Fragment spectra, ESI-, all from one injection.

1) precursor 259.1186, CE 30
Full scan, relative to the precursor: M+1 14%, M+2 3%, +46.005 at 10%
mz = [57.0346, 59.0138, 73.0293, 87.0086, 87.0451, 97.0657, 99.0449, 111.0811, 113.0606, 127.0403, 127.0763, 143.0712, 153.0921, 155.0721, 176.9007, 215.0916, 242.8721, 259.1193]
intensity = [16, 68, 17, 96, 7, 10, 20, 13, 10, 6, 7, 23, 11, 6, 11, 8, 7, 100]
ann = ["C3H5O-", "C2H3O2-", "C3H5O2-", "C3H3O3-", "C4H7O2-", "C6H9O-", "C5H7O2-", "C7H11O-", "C6H9O2-", "C6H7O3-", "C7H11O2-", "C7H11O3-", "C9H13O2-", "C8H11O3-", "", "C10H15O5- loss of C2H4O", "", "C12H19O6- (precursor)"]
Which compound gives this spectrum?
The ion is C12H19O6-. tR 1596 s.

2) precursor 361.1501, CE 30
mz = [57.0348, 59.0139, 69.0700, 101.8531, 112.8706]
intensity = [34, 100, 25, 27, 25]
ann = ["C3H5O-", "C2H3O2-", "C5H9-", "", ""]
Annotation?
The ion is C16H25O9-. tR 1597 s.

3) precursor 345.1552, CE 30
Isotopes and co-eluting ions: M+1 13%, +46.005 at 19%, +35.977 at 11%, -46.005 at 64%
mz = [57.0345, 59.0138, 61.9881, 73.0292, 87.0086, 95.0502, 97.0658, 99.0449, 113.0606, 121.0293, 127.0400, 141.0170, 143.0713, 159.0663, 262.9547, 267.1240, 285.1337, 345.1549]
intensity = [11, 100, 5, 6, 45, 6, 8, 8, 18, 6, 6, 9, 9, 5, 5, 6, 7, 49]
ann = ["C3H5O-", "C2H3O2-", "", "C3H5O2-", "C3H3O3-", "C6H7O-", "C6H9O-", "C5H7O2-", "C6H9O2-", "C7H5O2-", "C6H7O3-", "", "C7H11O3-", "C7H11O4-", "", "C14H19O5- loss of C2H6O3", "C14H21O6- loss of C2H4O2", "C16H25O8- (precursor)"]
What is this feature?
The ion is C16H25O8-. tR 1597 s.

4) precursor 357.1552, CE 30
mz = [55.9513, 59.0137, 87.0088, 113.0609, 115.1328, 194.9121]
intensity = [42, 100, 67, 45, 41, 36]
ann = ["", "C2H3O2-", "C3H3O3-", "C6H9O2-", "", ""]
Best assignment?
The ion is C17H25O8-. tR 1597 s.

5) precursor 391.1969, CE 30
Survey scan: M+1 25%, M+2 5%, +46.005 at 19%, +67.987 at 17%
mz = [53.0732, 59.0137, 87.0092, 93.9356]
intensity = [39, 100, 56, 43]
ann = ["", "C2H3O2-", "C3H3O3-", ""]
Annotation?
The ion is C18H31O9-. tR 1598 s.

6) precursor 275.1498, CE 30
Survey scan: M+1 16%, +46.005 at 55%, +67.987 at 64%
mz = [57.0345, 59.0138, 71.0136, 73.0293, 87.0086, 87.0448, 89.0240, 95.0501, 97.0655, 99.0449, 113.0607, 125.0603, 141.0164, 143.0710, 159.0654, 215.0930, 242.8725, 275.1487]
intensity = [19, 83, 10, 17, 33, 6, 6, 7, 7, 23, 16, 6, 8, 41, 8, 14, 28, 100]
ann = ["C3H5O-", "C2H3O2-", "C3H3O2-", "C3H5O2-", "C3H3O3-", "C4H7O2-", "C3H5O3-", "C6H7O-", "C6H9O-", "C5H7O2-", "C6H9O2-", "C7H9O2-", "", "C7H11O3-", "C7H11O4-", "C10H15O5- loss of C3H8O", "", "C13H23O6- (precursor)"]
Best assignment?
The ion is C13H23O6-. tR 1599 s.

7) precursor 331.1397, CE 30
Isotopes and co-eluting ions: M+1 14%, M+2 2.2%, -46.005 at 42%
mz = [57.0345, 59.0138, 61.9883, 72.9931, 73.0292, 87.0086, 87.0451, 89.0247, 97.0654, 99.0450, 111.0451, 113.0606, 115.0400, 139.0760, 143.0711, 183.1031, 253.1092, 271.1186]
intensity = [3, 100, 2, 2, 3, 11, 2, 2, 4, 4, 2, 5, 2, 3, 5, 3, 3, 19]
ann = ["", "C2H3O2-", "", "", "", "C3H3O3-", "", "", "C6H9O-", "C5H7O2-", "", "C6H9O2-", "", "", "C7H11O3-", "", "", "C13H19O6- loss of C2H4O2"]
What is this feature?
The ion is C15H23O8-. tR 1599 s.

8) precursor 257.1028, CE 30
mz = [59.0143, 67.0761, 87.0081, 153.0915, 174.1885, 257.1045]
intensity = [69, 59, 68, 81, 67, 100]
ann = ["C2H3O2-", "", "C3H3O3-", "C9H13O2-", "", "C12H17O6- (precursor)"]
Best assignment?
The ion is C12H17O6-. tR 1599 s.
Possible structures for C12H18O6 [M-H]- (probability): 2-(2-acetyloxyethyl)cyclohexane-1,4-dicarboxylic acid, CC(=O)OCCC1CC(C(=O)O)CCC1C(=O)O, p=0.05 | 3,5-diacetyloxy-4-methylcyclohexane-1-carboxylic acid, CC(=O)OC1CC(C(=O)O)CC(OC(C)=O)C1C, p=0.05 | 6-acetyloxy-2-ethoxycarbonyl-2-methylhex-3-enoic acid, CCOC(=O)C(C)(C=CCCOC(C)=O)C(=O)O, p=0.04 | something else, p=0.86

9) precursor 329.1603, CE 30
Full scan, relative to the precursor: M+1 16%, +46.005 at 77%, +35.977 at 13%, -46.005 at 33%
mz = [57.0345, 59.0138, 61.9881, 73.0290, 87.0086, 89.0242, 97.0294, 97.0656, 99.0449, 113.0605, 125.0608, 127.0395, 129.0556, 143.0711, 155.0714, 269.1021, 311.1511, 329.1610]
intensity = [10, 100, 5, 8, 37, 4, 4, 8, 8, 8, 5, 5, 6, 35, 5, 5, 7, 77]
ann = ["C3H5O-", "C2H3O2-", "", "C3H5O2-", "C3H3O3-", "C3H5O3-", "C5H5O2-", "C6H9O-", "C5H7O2-", "C6H9O2-", "C7H9O2-", "C6H7O3-", "C6H9O3-", "C7H11O3-", "C8H11O3-", "C13H17O6- loss of C3H8O", "", "C16H25O7- (precursor)"]
Best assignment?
The ion is C16H25O7-. tR 1600 s.

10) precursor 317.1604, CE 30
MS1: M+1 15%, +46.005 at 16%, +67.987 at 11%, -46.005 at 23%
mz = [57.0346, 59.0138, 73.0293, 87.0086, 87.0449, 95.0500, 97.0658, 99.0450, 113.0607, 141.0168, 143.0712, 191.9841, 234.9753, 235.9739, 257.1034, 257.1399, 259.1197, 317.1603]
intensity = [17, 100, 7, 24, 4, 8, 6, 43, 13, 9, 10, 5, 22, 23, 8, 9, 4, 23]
ann = ["C3H5O-", "C2H3O2-", "C3H5O2-", "C3H3O3-", "C4H7O2-", "C6H7O-", "C6H9O-", "C5H7O2-", "C6H9O2-", "", "C7H11O3-", "", "", "", "C12H17O6- loss of C3H8O", "C13H21O5- loss of C2H4O2", "C12H19O6- loss of C3H6O", "C15H25O7- (precursor)"]
What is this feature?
Tentative composition C15H25O7-. tR 1601 s.

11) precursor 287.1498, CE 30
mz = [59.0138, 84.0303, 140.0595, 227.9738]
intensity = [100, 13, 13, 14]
ann = ["C2H3O2-", "", "", ""]
Best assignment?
The ion is C14H23O6-. tR 1601 s.

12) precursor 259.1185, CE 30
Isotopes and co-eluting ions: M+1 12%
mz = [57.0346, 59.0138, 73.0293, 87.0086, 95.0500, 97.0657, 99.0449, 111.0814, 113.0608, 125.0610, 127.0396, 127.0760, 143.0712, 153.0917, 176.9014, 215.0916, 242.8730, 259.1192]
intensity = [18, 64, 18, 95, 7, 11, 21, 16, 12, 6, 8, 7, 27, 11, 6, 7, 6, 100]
ann = ["C3H5O-", "C2H3O2-", "C3H5O2-", "C3H3O3-", "C6H7O-", "C6H9O-", "C5H7O2-", "C7H11O-", "C6H9O2-", "C7H9O2-", "C6H7O3-", "C7H11O2-", "C7H11O3-", "C9H13O2-", "", "C10H15O5- loss of C2H4O", "", "C12H19O6- (precursor)"]
Which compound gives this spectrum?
The ion is C12H19O6-. tR 1601 s.

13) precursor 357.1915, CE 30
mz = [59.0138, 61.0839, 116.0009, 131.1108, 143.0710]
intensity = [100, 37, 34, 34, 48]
ann = ["C2H3O2-", "", "", "", "C7H11O3-"]
Annotation?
The ion is C18H29O7-. tR 1601 s.

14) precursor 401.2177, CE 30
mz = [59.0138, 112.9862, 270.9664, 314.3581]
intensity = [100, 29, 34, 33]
ann = ["C2H3O2-", "", "", ""]
Identity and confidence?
The ion is C20H33O8-. tR 1601 s.

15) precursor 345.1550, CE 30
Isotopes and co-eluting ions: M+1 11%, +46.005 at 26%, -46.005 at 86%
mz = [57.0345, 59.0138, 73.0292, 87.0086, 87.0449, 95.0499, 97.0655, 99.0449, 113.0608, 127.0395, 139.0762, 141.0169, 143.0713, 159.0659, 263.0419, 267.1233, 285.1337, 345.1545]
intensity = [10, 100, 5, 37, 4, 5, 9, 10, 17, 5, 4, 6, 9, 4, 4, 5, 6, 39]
ann = ["C3H5O-", "C2H3O2-", "C3H5O2-", "C3H3O3-", "", "C6H7O-", "C6H9O-", "C5H7O2-", "C6H9O2-", "C6H7O3-", "C8H11O2-", "", "C7H11O3-", "C7H11O4-", "", "C14H19O5- loss of C2H6O3", "C14H21O6- loss of C2H4O2", "C16H25O8- (precursor)"]
What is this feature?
The ion is C16H25O8-. tR 1602 s.

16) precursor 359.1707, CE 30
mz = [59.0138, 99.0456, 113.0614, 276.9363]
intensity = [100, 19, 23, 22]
ann = ["C2H3O2-", "C5H7O2-", "C6H9O2-", ""]
Best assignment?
The ion is C17H27O8-. tR 1603 s.

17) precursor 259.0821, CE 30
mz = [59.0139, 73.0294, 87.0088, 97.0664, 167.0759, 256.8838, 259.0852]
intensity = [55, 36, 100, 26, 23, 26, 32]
ann = ["C2H3O2-", "C3H5O2-", "C3H3O3-", "C6H9O-", "", "", "C11H15O7- (precursor)"]
Identity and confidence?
The ion is C11H15O7-. tR 1603 s.

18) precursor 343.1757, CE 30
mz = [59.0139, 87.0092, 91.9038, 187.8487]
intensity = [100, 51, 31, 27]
ann = ["C2H3O2-", "C3H3O3-", "", ""]
What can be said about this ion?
The ion is C17H27O7-. tR 1603 s.

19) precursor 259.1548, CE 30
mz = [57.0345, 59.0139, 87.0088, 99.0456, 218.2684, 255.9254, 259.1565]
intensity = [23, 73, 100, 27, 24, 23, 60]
ann = ["C3H5O-", "C2H3O2-", "C3H3O3-", "C5H7O2-", "", "", "C13H23O5- (precursor)"]
Which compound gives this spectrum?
The ion is C13H23O5-. tR 1604 s.

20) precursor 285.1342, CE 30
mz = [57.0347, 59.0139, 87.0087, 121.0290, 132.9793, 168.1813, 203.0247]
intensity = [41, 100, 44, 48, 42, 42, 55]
ann = ["C3H5O-", "C2H3O2-", "C3H3O3-", "C7H5O2-", "", "", ""]
Annotation?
The ion is C14H21O6-. tR 1604 s.

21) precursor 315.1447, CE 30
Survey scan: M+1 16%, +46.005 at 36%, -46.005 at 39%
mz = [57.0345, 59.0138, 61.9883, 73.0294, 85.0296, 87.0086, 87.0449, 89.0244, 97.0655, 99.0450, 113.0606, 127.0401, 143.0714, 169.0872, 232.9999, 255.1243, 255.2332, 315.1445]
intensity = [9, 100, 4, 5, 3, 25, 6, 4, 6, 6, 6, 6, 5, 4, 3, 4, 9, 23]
ann = ["C3H5O-", "C2H3O2-", "", "C3H5O2-", "", "C3H3O3-", "C4H7O2-", "C3H5O3-", "C6H9O-", "C5H7O2-", "C6H9O2-", "C6H7O3-", "C7H11O3-", "", "", "C13H19O5- loss of C2H4O2", "", "C15H23O7- (precursor)"]
What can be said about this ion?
Tentative composition C15H23O7-. tR 1604 s.

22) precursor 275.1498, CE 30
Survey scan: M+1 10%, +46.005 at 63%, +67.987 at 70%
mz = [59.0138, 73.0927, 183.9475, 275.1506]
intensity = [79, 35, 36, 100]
ann = ["C2H3O2-", "", "", "C13H23O6- (precursor)"]
Identity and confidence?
The ion is C13H23O6-. tR 1605 s.

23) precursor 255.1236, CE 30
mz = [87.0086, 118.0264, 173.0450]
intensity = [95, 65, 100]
ann = ["C3H3O3-", "", "C7H9O5- loss of C6H10"]
Which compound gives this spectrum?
The ion is C13H19O5-. tR 1605 s.

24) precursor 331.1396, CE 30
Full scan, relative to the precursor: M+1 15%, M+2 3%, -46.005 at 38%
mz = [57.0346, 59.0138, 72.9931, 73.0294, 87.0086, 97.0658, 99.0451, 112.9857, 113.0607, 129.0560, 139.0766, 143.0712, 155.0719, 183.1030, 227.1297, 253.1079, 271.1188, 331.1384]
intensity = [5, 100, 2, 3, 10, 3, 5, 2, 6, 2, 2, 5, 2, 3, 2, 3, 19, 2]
ann = ["C3H5O-", "C2H3O2-", "", "", "C3H3O3-", "", "C5H7O2-", "", "C6H9O2-", "", "", "C7H11O3-", "", "", "", "", "C13H19O6- loss of C2H4O2", "C15H23O8- (precursor)"]
Which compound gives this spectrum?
The ion is C15H23O8-. tR 1605 s.

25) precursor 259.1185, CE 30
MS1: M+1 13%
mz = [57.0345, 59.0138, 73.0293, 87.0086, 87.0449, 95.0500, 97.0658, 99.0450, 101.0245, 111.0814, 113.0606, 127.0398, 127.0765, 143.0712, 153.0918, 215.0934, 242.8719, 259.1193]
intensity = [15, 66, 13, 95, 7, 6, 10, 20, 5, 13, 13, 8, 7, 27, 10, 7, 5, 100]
ann = ["C3H5O-", "C2H3O2-", "C3H5O2-", "C3H3O3-", "C4H7O2-", "C6H7O-", "C6H9O-", "C5H7O2-", "C4H5O3-", "C7H11O-", "C6H9O2-", "C6H7O3-", "C7H11O2-", "C7H11O3-", "C9H13O2-", "C10H15O5- loss of C2H4O", "", "C12H19O6- (precursor)"]
Best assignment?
The ion is C12H19O6-. tR 1607 s.

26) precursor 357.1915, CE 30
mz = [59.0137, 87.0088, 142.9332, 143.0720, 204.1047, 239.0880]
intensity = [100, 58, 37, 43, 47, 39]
ann = ["C2H3O2-", "C3H3O3-", "", "C7H11O3-", "", ""]
Identity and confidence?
The ion is C18H29O7-. tR 1607 s.

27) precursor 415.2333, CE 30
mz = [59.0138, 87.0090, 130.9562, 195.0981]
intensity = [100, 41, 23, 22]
ann = ["C2H3O2-", "C3H3O3-", "", ""]
Identity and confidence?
The ion is C21H35O8-. tR 1607 s.

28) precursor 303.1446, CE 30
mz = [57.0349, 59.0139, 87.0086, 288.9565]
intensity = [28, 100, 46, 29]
ann = ["C3H5O-", "C2H3O2-", "C3H3O3-", ""]
Best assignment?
The ion is C14H23O7-. tR 1608 s.

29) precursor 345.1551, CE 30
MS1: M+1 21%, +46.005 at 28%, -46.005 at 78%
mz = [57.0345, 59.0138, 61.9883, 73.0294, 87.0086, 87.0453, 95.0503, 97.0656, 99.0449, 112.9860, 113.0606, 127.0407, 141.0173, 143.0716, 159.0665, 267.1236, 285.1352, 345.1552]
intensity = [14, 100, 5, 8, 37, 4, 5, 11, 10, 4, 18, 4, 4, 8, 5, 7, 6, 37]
ann = ["C3H5O-", "C2H3O2-", "", "C3H5O2-", "C3H3O3-", "C4H7O2-", "C6H7O-", "C6H9O-", "C5H7O2-", "", "C6H9O2-", "", "", "C7H11O3-", "C7H11O4-", "C14H19O5- loss of C2H6O3", "C14H21O6- loss of C2H4O2", "C16H25O8- (precursor)"]
Identity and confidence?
The ion is C16H25O8-. tR 1608 s.

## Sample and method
MS platform: Thermo Orbitrap ID-X Tribrid
This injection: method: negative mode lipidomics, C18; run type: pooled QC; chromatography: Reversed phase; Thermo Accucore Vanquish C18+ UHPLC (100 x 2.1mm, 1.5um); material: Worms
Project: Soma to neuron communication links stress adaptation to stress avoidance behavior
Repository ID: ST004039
